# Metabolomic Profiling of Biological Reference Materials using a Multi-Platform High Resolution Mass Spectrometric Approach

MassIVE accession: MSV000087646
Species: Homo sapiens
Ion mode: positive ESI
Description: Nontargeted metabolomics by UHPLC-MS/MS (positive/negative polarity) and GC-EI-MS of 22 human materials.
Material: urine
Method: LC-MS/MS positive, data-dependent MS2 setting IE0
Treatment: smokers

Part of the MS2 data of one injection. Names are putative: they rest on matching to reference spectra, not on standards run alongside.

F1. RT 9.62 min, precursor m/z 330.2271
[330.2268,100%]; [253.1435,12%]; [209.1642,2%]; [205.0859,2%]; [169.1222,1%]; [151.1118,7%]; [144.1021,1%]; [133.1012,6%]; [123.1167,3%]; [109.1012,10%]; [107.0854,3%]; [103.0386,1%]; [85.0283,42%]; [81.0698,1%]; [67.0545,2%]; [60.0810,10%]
Level 3: CAR 10:1;O | C17H31NO5 | [M+H]+.
Annotated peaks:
  60.0810 C3H10N+
  85.0283 C4H5O2+
  107.0854 C8H11+
  109.1012 C8H13+
  123.1167 C9H15+
  133.1012 C10H13+
  151.1118 C10H15O+
  253.1435 C14H21O4+ loss of C3H11NO
  330.2268 C17H32NO5+ precursor

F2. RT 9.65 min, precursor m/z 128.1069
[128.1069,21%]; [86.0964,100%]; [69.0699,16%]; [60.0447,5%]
Ion formula C7H14NO+; adduct and structure open.
Annotated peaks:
  60.0447 C2H6NO+ loss of C5H8
  69.0699 C5H9+ loss of C2H5NO
  86.0964 C5H12N+ loss of C2H2O
  128.1069 C7H14NO+ precursor

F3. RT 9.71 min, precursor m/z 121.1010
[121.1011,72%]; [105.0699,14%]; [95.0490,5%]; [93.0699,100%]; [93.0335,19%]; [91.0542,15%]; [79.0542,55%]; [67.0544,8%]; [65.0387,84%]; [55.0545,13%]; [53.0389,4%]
Ion formula C9H13+; adduct and structure open.
Annotated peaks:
  55.0545 C4H7+ loss of C5H6
  65.0387 C5H5+ loss of C4H8
  67.0544 C5H7+ loss of C4H6
  79.0542 C6H7+ loss of C3H6
  91.0542 C7H7+ loss of C2H6
  93.0699 C7H9+ loss of C2H4
  105.0699 C8H9+ loss of CH4
  121.1011 C9H13+ precursor

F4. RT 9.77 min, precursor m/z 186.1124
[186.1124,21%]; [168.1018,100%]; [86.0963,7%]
Ion formula C9H16NO3+; adduct and structure open.
Annotated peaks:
  86.0963 C5H12N+
  168.1018 C9H14NO2+ loss of H2O
  186.1124 C9H16NO3+ precursor

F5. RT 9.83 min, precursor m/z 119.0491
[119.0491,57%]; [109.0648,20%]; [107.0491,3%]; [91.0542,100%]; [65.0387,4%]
Ion formula C8H7O+; adduct and structure open.
Annotated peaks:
  91.0542 C7H7+ loss of CO
  119.0491 C8H7O+ precursor

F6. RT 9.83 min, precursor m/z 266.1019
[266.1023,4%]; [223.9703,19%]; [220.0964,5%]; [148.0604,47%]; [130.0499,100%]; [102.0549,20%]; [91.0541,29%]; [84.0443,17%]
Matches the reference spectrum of N-Phenylacetylglutamic acid. Formula C13H15NO5, ion [M+H]+, structure O=C(O)CCC(NC(=O)Cc1ccccc1)C(=O)O.
Annotated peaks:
  84.0443 C4H6NO+
  91.0541 C7H7+ benzyl/tropylium
  102.0549 C4H8NO2+
  130.0499 C5H8NO3+
  148.0604 C5H10NO4+ (*NC(CCC(=O)O)C(=O)O)
  220.0964 C12H14NO3+ loss of CH2O2
  266.1023 C13H16NO5+ precursor

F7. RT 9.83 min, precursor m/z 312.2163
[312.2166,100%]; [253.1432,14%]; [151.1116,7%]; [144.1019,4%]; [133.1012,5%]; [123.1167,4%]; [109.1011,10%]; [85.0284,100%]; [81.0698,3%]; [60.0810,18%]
Level 3: CAR 10:2 | C17H29NO4 | [M+H]+. Double-bond position and branching are not determined.
Annotated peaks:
  60.0810 C3H10N+
  85.0284 C4H5O2+
  109.1011 C8H13+
  123.1167 C9H15+
  133.1012 C10H13+
  144.1019 C7H14NO2+
  151.1116 C10H15O+
  253.1432 C14H21O4+ loss of C3H9N
  312.2166 C17H30NO4+ precursor

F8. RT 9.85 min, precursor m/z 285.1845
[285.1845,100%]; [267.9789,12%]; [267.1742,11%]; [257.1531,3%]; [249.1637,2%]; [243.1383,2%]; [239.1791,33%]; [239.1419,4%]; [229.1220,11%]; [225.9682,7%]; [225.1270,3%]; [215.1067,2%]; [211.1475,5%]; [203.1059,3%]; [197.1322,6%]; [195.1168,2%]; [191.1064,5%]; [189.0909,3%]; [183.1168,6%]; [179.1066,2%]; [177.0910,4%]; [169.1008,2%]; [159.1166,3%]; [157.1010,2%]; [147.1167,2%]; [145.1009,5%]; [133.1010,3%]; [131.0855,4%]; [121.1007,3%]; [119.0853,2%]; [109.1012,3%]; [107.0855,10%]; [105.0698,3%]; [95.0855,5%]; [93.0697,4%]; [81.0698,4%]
Ion formula C19H25O2+; adduct and structure open.
Annotated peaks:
  81.0698 C6H9+
  93.0697 C7H9+
  95.0855 C7H11+
  105.0698 C8H9+
  107.0855 C8H11+
  109.1012 C8H13+
  119.0853 C9H11+
  121.1007 C9H13+
  131.0855 C10H11+
  133.1010 C10H13+
  145.1009 C11H13+
  147.1167 C11H15+
  157.1010 C12H13+
  159.1166 C12H15+
  169.1008 C13H13+
  177.0910 C11H13O2+
  179.1066 C11H15O2+
  183.1168 C14H15+
  189.0909 C12H13O2+ loss of C7H12
  191.1064 C12H15O2+ loss of C7H10
  195.1168 C15H15+ loss of C4H10O2
  197.1322 C15H17+ loss of C4H8O2
  203.1059 C13H15O2+ loss of C6H10
  211.1475 C16H19+ loss of C3H6O2
  215.1067 C14H15O2+ loss of C5H10
  225.1270 C16H17O+ loss of C3H8O
  229.1220 C15H17O2+ loss of C4H8
  239.1791 C18H23+ loss of CH2O2
  243.1383 C16H19O2+ loss of C3H6
  249.1637 C19H21+ loss of 2 H2O
  257.1531 C17H21O2+ loss of C2H4
  267.1742 C19H23O+ loss of H2O
  285.1845 C19H25O2+ precursor

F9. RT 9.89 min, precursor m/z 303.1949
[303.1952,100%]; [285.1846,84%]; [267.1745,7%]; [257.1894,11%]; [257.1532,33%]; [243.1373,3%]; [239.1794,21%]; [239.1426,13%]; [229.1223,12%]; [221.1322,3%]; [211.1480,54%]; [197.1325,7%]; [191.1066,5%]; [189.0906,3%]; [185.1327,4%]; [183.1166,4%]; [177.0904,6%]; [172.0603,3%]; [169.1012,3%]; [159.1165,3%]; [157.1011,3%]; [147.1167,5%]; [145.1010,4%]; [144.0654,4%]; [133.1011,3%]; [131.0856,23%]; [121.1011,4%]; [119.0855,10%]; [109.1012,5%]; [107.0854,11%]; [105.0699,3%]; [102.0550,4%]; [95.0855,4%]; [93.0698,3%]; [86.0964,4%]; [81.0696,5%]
Ion formula C19H27O3+; adduct and structure open.
Annotated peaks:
  81.0696 C6H9+
  95.0855 C7H11+
  105.0699 C8H9+
  107.0854 C8H11+
  109.1012 C8H13+
  119.0855 C9H11+
  121.1011 C9H13+
  131.0856 C10H11+
  145.1010 C11H13+
  147.1167 C11H15+
  177.0904 C11H13O2+
  183.1166 C14H15+
  185.1327 C14H17+
  191.1066 C12H15O2+
  197.1325 C15H17+
  211.1480 C16H19+ loss of C3H8O3
  221.1322 C17H17+ loss of C2H10O3
  229.1223 C15H17O2+ loss of C4H10O
  239.1426 C17H19O+ loss of C2H8O2
  239.1794 C18H23+ loss of CH2O2 + H2O
  257.1532 C17H21O2+ loss of C2H6O
  257.1894 C18H25O+ loss of CH2O2
  267.1745 C19H23O+ loss of 2 H2O
  285.1846 C19H25O2+ loss of H2O
  303.1952 C19H27O3+ precursor

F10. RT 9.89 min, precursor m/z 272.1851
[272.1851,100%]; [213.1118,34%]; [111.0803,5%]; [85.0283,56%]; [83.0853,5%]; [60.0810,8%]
Level 3: CAR 7:1 | C14H25NO4 | [M+H]+.
Annotated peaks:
  60.0810 C3H10N+
  83.0853 C6H11+
  85.0283 C4H5O2+
  111.0803 C7H11O+
  213.1118 C11H17O4+ loss of C3H9N
  272.1851 C14H26NO4+ precursor

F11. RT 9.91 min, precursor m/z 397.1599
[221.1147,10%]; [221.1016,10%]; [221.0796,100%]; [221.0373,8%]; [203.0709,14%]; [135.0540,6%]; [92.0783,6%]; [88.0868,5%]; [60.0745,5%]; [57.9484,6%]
Not annotated.

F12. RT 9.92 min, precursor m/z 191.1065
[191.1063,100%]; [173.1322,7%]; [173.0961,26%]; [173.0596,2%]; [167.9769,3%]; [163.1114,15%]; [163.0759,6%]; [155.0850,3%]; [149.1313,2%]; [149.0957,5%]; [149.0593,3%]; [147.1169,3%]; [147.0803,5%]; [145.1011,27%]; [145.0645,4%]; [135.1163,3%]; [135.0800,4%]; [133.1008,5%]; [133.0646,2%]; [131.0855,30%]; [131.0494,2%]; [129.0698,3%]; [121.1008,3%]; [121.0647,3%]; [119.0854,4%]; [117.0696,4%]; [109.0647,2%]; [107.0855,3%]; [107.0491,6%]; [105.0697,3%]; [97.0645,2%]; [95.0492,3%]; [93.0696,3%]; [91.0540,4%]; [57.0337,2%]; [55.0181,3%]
Ion formula C12H15O2+; adduct and structure open. May be an in-source fragment.
Annotated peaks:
  55.0181 C3H3O+
  57.0337 C3H5O+
  91.0540 C7H7+
  93.0696 C7H9+ loss of C5H6O2
  95.0492 C6H7O+ loss of C6H8O
  97.0645 C6H9O+ loss of C6H6O
  105.0697 C8H9+ loss of C4H6O2
  107.0491 C7H7O+ loss of C5H8O
  107.0855 C8H11+ loss of C4H4O2
  109.0647 C7H9O+ loss of C5H6O
  117.0696 C9H9+ loss of C3H6O2
  119.0854 C9H11+ loss of C3H4O2
  121.0647 C8H9O+ loss of C4H6O
  121.1008 C9H13+ loss of C3H2O2
  129.0698 C10H9+ loss of C2H6O2
  131.0494 C9H7O+ loss of C3H8O
  131.0855 C10H11+ loss of C2H4O2
  133.0646 C9H9O+ loss of C3H6O
  133.1008 C10H13+ loss of C2H2O2
  135.0800 C9H11O+ loss of C3H4O
  135.1163 C10H15+ loss of C2O2
  145.0645 C10H9O+ loss of C2H6O
  145.1011 C11H13+ loss of CH2O2
  147.0803 C10H11O+ loss of C2H4O
  147.1169 C11H15+ loss of CO2
  149.0593 C9H9O2+ loss of C3H6
  149.0957 C10H13O+ loss of C2H2O
  155.0850 C12H11+ loss of 2 H2O
  163.0759 C10H11O2+ loss of C2H4
  163.1114 C11H15O+ loss of CO
  173.0961 C12H13O+ loss of H2O
  191.1063 C12H15O2+ precursor
